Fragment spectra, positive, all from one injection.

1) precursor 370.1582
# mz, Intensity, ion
53.9302, 0.043, 
58.0106, 0.041, 
66.0649, 0.046, 
67.0719, 0.043, 
70.0658, 0.055, C4H8N+
128.0317, 0.098, C3H7NNaO3+
185.0164, 0.047, C4H6N2NaO5+
219.8010, 0.053, 
222.0373, 0.077, C8H9NNaO5+
239.0636, 0.166, C8H12N2NaO5+
257.0741, 0.941, C8H14N2NaO6+
258.0774, 0.098, 
267.9986, 0.052, 
337.9789, 0.056, 
370.1580, 1.000, precursor
Identity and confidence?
Ion C14H25N3NaO7+, likely [M+Na]+ of C14H25N3O7; structure open. Estimated probability 0.92. Elutes at 57 s.

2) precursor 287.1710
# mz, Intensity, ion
70.0657, 0.311, C4H8N+
72.0814, 0.300, C4H10N+
86.0969, 0.508, C5H12N+
112.0508, 0.090, C4H6N3O+
112.0871, 0.091, C5H10N3+
113.0599, 0.460, C6H9O2+
116.0707, 0.152, C5H10NO2+
127.0390, 0.103, C6H7O3+
154.0611, 0.176, C6H8N3O2+
158.0922, 0.302, C6H12N3O2+
166.1223, 0.094, C10H16NO+
175.1187, 0.392, C6H15N4O2+
185.1648, 0.318, C10H21N2O+
208.1443, 0.084, C11H18N3O+ (loss of CH5NO3)
209.1280, 0.076, C11H17N2O2+ (loss of CH6N2O2)
252.1340, 0.092, C12H18N3O3+ (loss of H2O + NH3)
269.1606, 0.092, C12H21N4O3+ (loss of H2O)
287.1709, 1.000, precursor
Best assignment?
Ion C12H23N4O4+, likely [M+H]+ of C12H22N4O4; structure open. Likely class: Carboxylic acids and derivatives. Estimated probability 0.96. Elutes at 31 s.
Ranked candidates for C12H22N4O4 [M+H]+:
CC(=O)CCCC(=O)NC(CCCNC(=N)N)C(=O)O (in silico), p=12%
CCC(=O)CCC(=O)NC(CCCNC(=N)N)C(=O)O (in silico), p=3%
other, p=85%

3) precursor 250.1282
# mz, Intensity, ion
72.0814, 0.242, C4H10N+
84.0449, 0.046, C4H6NO+
84.0813, 0.086, C5H10N+
100.0219, 0.050, 
104.0531, 0.047, 
112.0218, 0.112, 
118.0864, 0.070, C5H12NO2+
131.0577, 0.117, 
150.0912, 0.047, C9H12NO+
168.1017, 0.132, C9H14NO2+ (loss of CH6O4)
169.0606, 0.211, 
186.1123, 1.000, C9H16NO3+ (loss of CH2O2 + H2O)
187.1158, 0.114, 
204.1228, 0.272, C9H18NO4+ (loss of CH2O2)
214.1071, 0.304, C10H16NO4+ (loss of 2 H2O)
215.0482, 0.058, 
232.1177, 0.972, C10H18NO5+ (loss of H2O)
233.1212, 0.122, 
Which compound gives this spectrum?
Ion C10H20NO6+, likely [M+H]+ of C10H19NO6; structure open. Likely class: Carboxylic acids and derivatives. Estimated probability 0.98. Elutes at 19 s.
Ranked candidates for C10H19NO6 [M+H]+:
CC(C)C(NCC(=O)C(O)C(O)CO)C(=O)O, p=23%
CC(C)C(NCC1(O)OCC(O)C1O)C(=O)O (in silico), p=4%
O=C(O)C1CCCN1CC(O)C(O)C(O)CO, p=4%
other, p=69%

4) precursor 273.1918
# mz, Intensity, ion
60.0564, 0.361, 
70.0658, 0.296, C4H8N+
72.0814, 0.138, C4H10N+
97.0289, 0.076, C5H5O2+
98.9845, 0.063, 
112.0872, 0.076, C5H10N3+
114.1028, 0.127, C5H12N3+
130.0975, 0.219, C5H12N3O+
139.0390, 0.059, C7H7O3+
158.0923, 0.090, C6H12N3O2+
168.1383, 0.554, C10H18NO+
170.1538, 0.250, C10H20NO+
214.1437, 0.199, C11H20NO3+ (loss of CH5N3)
215.0889, 0.062, 
238.1550, 0.109, C12H20N3O2+ (loss of H2O + NH3)
239.1387, 0.056, 
256.1655, 0.108, C12H22N3O3+ (loss of NH3)
273.1918, 1.000, precursor
Which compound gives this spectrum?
Ion C12H25N4O3+, likely [M+H]+ of C12H24N4O3; structure open. Likely class: Carboxylic acids and derivatives. Estimated probability 0.95. Elutes at 29 s.

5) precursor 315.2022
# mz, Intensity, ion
70.0658, 0.228, C4H8N+
72.0814, 0.102, C4H10N+
74.0970, 0.312, C4H12N+
86.0604, 0.118, C4H8NO+
86.0969, 0.266, C5H12N+
91.8870, 0.131, 
93.0703, 0.088, C7H9+
95.0860, 0.125, C7H11+
99.0446, 0.084, C5H7O2+
102.0916, 0.163, C5H12NO+
109.0647, 0.092, C7H9O+
123.0804, 0.109, C8H11O+
139.0753, 0.110, C8H11O2+
141.0909, 0.528, C8H13O2+
149.0596, 0.178, C9H9O2+
158.0926, 0.330, C6H12N3O2+
175.1188, 0.474, C6H15N4O2+
315.2023, 1.000, precursor
What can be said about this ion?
Ion C14H27N4O4+, likely [M+H]+ of C14H26N4O4; structure open. Likely class: Carboxylic acids and derivatives. Estimated probability 0.73. Elutes at 139 s.
Ranked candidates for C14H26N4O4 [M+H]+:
CCCCC(=O)CCC(=O)NC(CCCNC(=N)N)C(=O)O (in silico), p=4%
CC(=O)CCCCCC(=O)NC(CCCNC(=N)N)C(=O)O (in silico), p=3%
CCCC(=O)CCCC(=O)NC(CCCNC(=N)N)C(=O)O (in silico), p=3%
other, p=90%

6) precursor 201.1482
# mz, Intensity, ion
71.0498, 0.507, C4H7O+
73.0654, 0.529, C4H9O+
81.0704, 0.244, C6H9+
86.0969, 0.216, 
93.0703, 0.390, C7H9+
95.0859, 0.549, C7H11+
97.0652, 1.000, C6H9O+
99.0808, 0.734, C6H11O+
105.0702, 0.175, C8H9+ (loss of C3H12O3)
107.0858, 0.160, C8H11+ (loss of C3H10O3)
115.9796, 0.198, 
131.9741, 0.578, 
132.9697, 0.189, 
137.1324, 0.289, C10H17+ (loss of CH2O2 + H2O)
147.1168, 0.148, C11H15+ (loss of 3 H2O)
153.1273, 0.149, C10H17O+ (loss of CH4O2)
159.9692, 0.248, 
183.1379, 0.603, C11H19O2+ (loss of H2O)
What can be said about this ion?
Formula only (level 4): ion C11H21O3+; adduct uncertain. Elutes at 137 s.

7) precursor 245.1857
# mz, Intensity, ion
69.0705, 0.052, C5H9+
74.0970, 0.140, C4H12N+
86.0969, 1.000, C5H12N+
87.1003, 0.061, 
99.0444, 0.037, 
101.0600, 0.047, C5H9O2+
119.0855, 0.034, 
123.0805, 0.039, 
124.0870, 0.213, 
125.0598, 0.036, 
143.1065, 0.037, 
147.0803, 0.045, 
165.0909, 0.056, 
167.1065, 0.062, C10H15O2+ (loss of C2H10N2O)
183.1015, 0.035, 
193.0858, 0.044, 
209.1172, 0.060, 
245.1857, 0.037, precursor
Identity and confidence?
Ion C12H25N2O3+, likely [M+H]+ of C12H24N2O3; structure open. Likely class: Carboxylic acids and derivatives. Estimated probability 0.94. Elutes at 131 s.
Ranked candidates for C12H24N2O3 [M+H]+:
Leucylleucine, CC(C)CC(N)C(=O)NC(CC(C)C)C(=O)O, p=10%
H-Leu-Ile-OH, CCC(C)C(NC(=O)C(N)CC(C)C)C(=O)O, p=5%
other, p=85%

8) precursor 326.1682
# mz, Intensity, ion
116.9496, 0.043, 
136.0265, 0.043, 
142.0474, 0.111, C4H9NNaO3+
169.0582, 0.058, C5H10N2NaO3+
195.0740, 0.090, C7H12N2NaO3+
213.0844, 0.599, C7H14N2NaO4+
326.1682, 1.000, precursor
Best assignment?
Ion C13H25N3NaO5+, likely [M+Na]+ of C13H25N3O5; structure open. Estimated probability 0.96. Elutes at 65 s.

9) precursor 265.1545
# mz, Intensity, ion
102.9087, 0.025, 
116.0708, 0.030, 
120.0809, 1.000, C8H10N+
121.0843, 0.105, 
132.9918, 0.025, 
143.9987, 0.021, 
179.9274, 0.024, 
265.1542, 0.032, precursor
What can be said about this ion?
Ion C14H21N2O3+, likely [M+H]+ of C14H20N2O3; structure open. Likely class: Carboxylic acids and derivatives. Estimated probability 0.96. Elutes at 96 s.

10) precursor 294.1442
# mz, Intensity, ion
50.9056, 0.055, 
53.0507, 0.063, 
74.0010, 0.065, 
81.1102, 0.063, 
86.0970, 0.470, C5H12N+
97.9753, 0.063, 
101.0714, 0.648, C4H9N2O+
105.0409, 0.072, 
117.1556, 0.074, 
120.0810, 1.000, C8H10N+
121.0841, 0.079, 
129.0659, 0.128, C5H9N2O2+
147.8460, 0.073, 
166.0862, 0.893, C9H12NO2+
232.0708, 0.079, 
235.1049, 0.323, 
245.9739, 0.068, 
Which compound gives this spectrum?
Ion C14H20N3O4+, likely [M+H]+ of C14H19N3O4; structure open. Likely class: Carboxylic acids and derivatives. Estimated probability 0.96. Elutes at 86 s.

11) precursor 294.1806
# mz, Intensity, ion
84.0813, 1.000, C5H10N+
85.0401, 0.128, C3H5N2O+
86.0968, 0.112, C5H12N+
87.0559, 0.108, C3H7N2O+
120.0809, 0.771, C8H10N+
129.1023, 0.250, C6H13N2O+
130.0499, 0.342, C5H8NO3+
132.1019, 0.173, C6H14NO2+
136.0758, 0.094, C8H10NO+
147.0763, 0.479, C5H11N2O3+
165.0545, 0.100, C9H9O3+
210.1122, 0.103, C11H16NO3+ (loss of C4H8N2)
216.0651, 0.165, 
230.1384, 0.147, 
258.1333, 0.274, 
262.0706, 0.141, 
276.1438, 0.450, 
294.1809, 0.175, precursor
Which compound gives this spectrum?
Ion C15H24N3O3+, likely [M+H]+ of C15H23N3O3; structure open. Likely class: Carboxylic acids and derivatives. Estimated probability 0.94. Elutes at 27 s.
Ranked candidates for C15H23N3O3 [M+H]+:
Lysylphenylalanine, NCCCCC(N)C(=O)NC(Cc1ccccc1)C(=O)O, p=47%
phenylalanyllysine, NCCCCC(NC(=O)C(N)Cc1ccccc1)C(=O)O, p=11%
other, p=42%

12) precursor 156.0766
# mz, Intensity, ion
74.0970, 0.020, 
83.0609, 0.035, 
93.0452, 0.023, 
95.0608, 0.064, C5H7N2+ (loss of CH3NO2)
110.0715, 1.000, C5H8N3+ (loss of CH2O2)
111.0749, 0.066, 
156.0767, 0.174, precursor
Best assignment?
Composition C6H10N3O2+; not identified further. Likely class: Carboxylic acids and derivatives. Estimated probability 1.00. Elutes at 14 s.

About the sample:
Sample origin: Homo sapiens
MS platform: Q Exactive
Study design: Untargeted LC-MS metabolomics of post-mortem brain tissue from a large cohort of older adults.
Material: brain tissue
Data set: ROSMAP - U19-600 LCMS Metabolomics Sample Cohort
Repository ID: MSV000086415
